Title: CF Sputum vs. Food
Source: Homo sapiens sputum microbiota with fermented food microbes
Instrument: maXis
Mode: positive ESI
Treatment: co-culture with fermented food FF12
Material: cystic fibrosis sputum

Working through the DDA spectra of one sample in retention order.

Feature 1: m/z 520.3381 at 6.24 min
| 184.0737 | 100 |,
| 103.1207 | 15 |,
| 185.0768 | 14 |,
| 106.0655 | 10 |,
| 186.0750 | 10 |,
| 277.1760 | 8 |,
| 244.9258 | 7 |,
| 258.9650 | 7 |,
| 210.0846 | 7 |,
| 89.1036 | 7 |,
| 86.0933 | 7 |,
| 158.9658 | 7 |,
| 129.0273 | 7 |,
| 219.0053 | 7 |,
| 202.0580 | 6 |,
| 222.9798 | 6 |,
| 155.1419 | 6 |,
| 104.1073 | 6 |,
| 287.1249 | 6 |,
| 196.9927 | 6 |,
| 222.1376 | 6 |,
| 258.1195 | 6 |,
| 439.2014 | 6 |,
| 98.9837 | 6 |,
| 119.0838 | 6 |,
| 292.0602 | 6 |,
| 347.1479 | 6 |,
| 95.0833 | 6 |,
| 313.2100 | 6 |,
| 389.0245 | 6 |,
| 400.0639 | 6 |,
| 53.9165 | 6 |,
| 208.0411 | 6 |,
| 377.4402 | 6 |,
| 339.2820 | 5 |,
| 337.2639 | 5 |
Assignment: Fragments: 287.1249 C10H24O7P+, 219.0053 C7H8O6P+, 106.0655 C7H8N+, 104.1073 C5H14NO+, 98.9837 H4O4P+. lysophosphatidylcholine; LPC 18:2; C26H50NO7P; [M+H]+.

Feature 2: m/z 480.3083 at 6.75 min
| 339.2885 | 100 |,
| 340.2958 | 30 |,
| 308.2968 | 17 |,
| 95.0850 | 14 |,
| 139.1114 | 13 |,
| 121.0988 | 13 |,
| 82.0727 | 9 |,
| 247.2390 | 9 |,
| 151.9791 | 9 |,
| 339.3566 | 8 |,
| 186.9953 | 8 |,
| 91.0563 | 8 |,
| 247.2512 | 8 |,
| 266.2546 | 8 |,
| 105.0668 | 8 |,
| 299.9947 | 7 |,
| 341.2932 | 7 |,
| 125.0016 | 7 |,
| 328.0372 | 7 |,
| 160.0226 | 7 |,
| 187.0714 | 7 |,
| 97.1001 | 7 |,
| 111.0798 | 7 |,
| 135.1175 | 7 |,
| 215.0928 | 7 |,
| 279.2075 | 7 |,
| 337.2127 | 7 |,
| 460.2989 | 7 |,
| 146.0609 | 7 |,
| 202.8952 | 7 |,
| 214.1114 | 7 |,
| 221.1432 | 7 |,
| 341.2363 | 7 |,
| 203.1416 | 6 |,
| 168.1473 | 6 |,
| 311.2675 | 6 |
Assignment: Main product ions: 339.2885 C21H39O3+, 308.2968 C20H38NO+, 139.1114 C9H15O+, 135.1175 C10H15+, 111.0798 C7H11O+, 95.0850 C7H11+. lysophosphatidylethanolamine; LPE 18:1; C23H46NO7P; [M+H]+.

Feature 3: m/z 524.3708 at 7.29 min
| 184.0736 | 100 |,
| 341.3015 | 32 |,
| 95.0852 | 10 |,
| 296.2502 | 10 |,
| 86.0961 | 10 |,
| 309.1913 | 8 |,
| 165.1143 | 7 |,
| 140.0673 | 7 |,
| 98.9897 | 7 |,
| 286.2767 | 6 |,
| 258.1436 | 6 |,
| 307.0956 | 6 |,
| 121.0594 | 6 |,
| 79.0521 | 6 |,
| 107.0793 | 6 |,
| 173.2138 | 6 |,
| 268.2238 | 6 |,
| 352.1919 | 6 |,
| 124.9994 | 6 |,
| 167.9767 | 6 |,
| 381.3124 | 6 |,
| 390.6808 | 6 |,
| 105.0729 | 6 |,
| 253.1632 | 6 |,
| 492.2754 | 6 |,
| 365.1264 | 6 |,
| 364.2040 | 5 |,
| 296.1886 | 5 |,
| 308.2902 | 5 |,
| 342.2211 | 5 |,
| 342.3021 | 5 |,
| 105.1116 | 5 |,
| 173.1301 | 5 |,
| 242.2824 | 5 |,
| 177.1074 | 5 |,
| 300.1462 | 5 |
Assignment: Fragments: 381.3124 C20H46O4P+, 124.9994 C2H6O4P+, 95.0852 C7H11+, 86.0961 C5H12N+. Ion formula C26H55NO7P+; adduct and structure open. Likely class: Glycerophospholipids.

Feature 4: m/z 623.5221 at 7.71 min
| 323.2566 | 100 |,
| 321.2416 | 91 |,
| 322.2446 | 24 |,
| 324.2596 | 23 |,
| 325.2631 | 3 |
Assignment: Ion formula C36H72NaO6+; adduct and structure open. Likely class: Fatty Acyls.

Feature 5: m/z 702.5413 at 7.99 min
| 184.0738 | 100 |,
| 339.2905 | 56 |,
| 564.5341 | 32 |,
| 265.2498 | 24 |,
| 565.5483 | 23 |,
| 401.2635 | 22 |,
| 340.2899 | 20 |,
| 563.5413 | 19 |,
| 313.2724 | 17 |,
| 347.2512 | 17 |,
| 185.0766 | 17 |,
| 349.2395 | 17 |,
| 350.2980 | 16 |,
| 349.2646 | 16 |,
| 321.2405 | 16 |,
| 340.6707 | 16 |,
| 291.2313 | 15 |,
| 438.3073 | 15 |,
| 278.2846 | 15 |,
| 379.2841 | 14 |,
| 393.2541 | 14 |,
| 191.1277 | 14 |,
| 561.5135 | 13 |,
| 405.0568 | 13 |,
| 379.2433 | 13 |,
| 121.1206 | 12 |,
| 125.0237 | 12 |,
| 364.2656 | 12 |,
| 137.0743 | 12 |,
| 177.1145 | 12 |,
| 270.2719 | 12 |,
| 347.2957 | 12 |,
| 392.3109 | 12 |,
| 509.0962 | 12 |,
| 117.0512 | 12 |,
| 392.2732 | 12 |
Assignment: Precursor ion composition C39H77NO7P+; no structure assigned.

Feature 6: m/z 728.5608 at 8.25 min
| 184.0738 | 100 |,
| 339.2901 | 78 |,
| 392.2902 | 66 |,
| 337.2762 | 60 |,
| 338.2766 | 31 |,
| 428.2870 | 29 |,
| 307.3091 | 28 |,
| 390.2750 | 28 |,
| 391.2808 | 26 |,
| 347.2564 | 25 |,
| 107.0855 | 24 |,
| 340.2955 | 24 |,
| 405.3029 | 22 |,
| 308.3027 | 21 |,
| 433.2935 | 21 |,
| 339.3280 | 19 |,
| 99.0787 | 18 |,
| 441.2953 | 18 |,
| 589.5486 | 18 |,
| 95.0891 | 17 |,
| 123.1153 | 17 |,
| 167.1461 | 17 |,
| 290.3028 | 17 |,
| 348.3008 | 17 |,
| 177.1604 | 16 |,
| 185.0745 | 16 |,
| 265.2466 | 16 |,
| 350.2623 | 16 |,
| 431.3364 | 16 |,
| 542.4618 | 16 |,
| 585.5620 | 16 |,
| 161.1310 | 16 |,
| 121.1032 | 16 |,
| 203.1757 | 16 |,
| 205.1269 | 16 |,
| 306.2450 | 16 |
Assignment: Main product ions: 339.2901 C21H39O3+, 107.0855 C8H11+. Formula only (level 4): ion C41H79NO7P+; adduct uncertain.

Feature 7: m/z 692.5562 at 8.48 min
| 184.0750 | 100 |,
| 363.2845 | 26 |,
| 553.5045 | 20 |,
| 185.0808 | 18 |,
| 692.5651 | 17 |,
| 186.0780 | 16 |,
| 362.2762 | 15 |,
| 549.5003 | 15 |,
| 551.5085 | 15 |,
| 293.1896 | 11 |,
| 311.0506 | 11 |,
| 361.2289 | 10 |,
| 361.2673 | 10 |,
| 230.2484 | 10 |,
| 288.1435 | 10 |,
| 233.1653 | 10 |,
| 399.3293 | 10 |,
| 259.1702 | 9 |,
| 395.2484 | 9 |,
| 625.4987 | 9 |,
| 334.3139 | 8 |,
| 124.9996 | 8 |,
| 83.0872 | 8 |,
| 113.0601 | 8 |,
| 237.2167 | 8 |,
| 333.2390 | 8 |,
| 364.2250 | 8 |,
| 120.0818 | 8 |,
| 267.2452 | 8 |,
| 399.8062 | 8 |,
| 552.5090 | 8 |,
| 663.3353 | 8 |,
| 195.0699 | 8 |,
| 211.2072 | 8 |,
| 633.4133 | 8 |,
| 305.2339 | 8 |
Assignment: Main product ions: 625.4987 C37H70O5P+, 549.5003 C32H70O4P+, 293.1896 C21H25O+, 259.1702 C17H23O2+, 230.2484 C14H32NO+, 124.9996 C2H6O4P+. Level 3: PC O-30:0 | C38H78NO7P | [M+H]+.

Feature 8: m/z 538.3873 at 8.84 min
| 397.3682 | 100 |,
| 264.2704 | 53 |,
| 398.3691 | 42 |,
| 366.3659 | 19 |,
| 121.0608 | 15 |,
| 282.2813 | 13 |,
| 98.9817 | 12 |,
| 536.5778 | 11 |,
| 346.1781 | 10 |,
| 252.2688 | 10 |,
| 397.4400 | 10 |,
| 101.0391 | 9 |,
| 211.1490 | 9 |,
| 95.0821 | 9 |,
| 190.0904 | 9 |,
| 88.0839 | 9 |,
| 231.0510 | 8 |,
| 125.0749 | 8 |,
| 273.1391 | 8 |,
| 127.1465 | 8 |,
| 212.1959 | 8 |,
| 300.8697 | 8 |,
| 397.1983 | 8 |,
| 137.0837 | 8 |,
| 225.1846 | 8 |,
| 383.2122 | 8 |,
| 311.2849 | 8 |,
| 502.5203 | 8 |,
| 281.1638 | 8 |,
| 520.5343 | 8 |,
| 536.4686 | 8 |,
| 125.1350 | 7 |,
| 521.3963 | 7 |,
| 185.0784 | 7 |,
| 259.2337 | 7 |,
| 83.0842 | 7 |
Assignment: Fragments: 397.3682 C25H49O3+, 264.2704 C18H34N+, 252.2688 C17H34N+, 225.1846 C14H25O2+, 211.1490 C16H19+, 101.0391 C8H5+. Fragments are those of a lysophosphatidylethanolamine. Mass fits LPE 22:0, C27H56NO7P, as [M+H]+.

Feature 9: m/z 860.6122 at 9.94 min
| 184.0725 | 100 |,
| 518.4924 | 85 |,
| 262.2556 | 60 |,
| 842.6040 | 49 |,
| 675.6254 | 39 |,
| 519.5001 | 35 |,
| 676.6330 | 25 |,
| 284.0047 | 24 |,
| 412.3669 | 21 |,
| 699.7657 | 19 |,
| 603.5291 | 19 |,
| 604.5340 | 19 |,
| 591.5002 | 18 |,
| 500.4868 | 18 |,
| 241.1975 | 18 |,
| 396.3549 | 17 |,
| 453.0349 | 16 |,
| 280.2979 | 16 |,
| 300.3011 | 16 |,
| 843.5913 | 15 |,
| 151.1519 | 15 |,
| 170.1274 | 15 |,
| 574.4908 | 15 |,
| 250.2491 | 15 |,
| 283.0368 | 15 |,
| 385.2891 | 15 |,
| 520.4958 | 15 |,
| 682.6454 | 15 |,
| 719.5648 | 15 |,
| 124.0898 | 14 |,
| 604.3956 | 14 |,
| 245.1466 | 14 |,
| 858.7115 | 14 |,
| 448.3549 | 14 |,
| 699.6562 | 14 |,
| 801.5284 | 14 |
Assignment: Fragments: 843.5913 C50H84O8P+, 842.6040 C50H85NO7P+, 591.5002 C37H67O5+, 518.4924 C34H64NO2+. phosphatidylcholine; PC 42:7; C50H86NO8P; [M+H]+.

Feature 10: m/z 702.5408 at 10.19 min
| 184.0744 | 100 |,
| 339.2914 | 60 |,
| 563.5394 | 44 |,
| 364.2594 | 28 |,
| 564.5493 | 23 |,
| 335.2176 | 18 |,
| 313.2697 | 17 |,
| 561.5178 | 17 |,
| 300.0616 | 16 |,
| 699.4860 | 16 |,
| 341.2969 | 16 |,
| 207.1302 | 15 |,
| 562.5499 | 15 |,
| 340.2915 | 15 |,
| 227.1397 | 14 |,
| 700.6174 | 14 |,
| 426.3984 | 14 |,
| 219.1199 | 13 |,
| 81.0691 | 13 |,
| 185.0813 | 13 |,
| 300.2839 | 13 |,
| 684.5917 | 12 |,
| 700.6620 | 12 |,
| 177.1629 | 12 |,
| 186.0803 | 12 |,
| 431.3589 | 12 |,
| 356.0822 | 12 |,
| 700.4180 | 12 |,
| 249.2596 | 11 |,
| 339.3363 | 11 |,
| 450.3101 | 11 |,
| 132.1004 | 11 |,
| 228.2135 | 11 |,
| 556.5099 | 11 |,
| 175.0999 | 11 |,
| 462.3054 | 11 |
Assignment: Fragment formulas: 563.5394 C37H71O3+, 556.5099 C37H66NO2+, 339.2914 C21H39O3+, 185.0813 C9H13O4+, 81.0691 C6H9+. The ion is best explained as C39H77NO7P+.

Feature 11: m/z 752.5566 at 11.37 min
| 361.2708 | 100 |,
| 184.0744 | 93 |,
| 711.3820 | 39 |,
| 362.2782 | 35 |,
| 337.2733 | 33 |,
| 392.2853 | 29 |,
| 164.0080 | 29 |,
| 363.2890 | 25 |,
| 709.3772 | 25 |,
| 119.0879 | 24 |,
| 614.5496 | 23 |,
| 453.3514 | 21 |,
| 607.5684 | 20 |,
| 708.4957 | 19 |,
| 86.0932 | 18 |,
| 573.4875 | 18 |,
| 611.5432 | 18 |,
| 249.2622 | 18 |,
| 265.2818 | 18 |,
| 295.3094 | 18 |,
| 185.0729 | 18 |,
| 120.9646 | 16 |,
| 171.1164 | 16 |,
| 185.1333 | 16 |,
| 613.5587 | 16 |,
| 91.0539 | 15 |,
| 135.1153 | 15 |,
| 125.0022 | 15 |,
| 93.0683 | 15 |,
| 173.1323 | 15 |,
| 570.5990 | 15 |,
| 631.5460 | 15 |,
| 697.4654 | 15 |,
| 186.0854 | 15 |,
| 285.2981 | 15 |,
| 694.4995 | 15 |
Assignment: Fragment formulas: 614.5496 C40H72NO3+, 363.2890 C23H39O3+, 337.2733 C21H37O3+. Formula only (level 4): ion C43H79NO7P+; adduct uncertain.

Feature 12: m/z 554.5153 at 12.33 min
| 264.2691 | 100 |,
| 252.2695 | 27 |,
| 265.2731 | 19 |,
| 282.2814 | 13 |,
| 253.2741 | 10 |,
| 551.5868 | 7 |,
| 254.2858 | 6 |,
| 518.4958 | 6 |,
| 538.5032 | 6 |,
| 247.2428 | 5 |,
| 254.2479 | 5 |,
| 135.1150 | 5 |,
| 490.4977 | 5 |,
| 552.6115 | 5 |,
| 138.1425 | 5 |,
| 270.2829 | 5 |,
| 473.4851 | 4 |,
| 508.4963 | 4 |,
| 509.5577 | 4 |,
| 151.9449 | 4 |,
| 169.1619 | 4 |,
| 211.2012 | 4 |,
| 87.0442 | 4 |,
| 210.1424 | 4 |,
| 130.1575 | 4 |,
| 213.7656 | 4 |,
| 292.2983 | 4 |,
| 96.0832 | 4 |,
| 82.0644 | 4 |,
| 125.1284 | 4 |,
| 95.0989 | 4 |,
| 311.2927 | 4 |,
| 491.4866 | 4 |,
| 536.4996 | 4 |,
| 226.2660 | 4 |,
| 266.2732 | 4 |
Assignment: Fragment formulas: 264.2691 C18H34N+, 254.2858 C17H36N+, 252.2695 C17H34N+. C34H68NO4+; most likely C34H67NO4 as [M+H]+. No structure assigned.

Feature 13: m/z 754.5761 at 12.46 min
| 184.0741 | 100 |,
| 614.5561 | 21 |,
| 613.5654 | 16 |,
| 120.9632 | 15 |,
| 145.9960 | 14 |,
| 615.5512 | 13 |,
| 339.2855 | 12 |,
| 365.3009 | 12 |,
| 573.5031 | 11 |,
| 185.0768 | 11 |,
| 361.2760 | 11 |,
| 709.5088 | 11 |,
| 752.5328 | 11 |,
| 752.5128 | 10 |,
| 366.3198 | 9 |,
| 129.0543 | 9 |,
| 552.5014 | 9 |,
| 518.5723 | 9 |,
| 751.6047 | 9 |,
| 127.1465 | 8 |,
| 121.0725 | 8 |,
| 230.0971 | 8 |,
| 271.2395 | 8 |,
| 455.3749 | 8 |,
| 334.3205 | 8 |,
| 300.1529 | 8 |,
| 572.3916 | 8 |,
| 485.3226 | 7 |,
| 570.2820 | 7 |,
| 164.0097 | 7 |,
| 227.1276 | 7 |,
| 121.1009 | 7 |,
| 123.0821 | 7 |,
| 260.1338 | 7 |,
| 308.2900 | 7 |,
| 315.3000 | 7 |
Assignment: Assigned ions: 552.5014 C34H66NO4+, 361.2760 C23H37O3+, 230.0971 C17H12N+, 129.0543 C6H9O3+. Best ion formula, uncertain: C43H81NO7P+. Likely class: Glycerophospholipids.
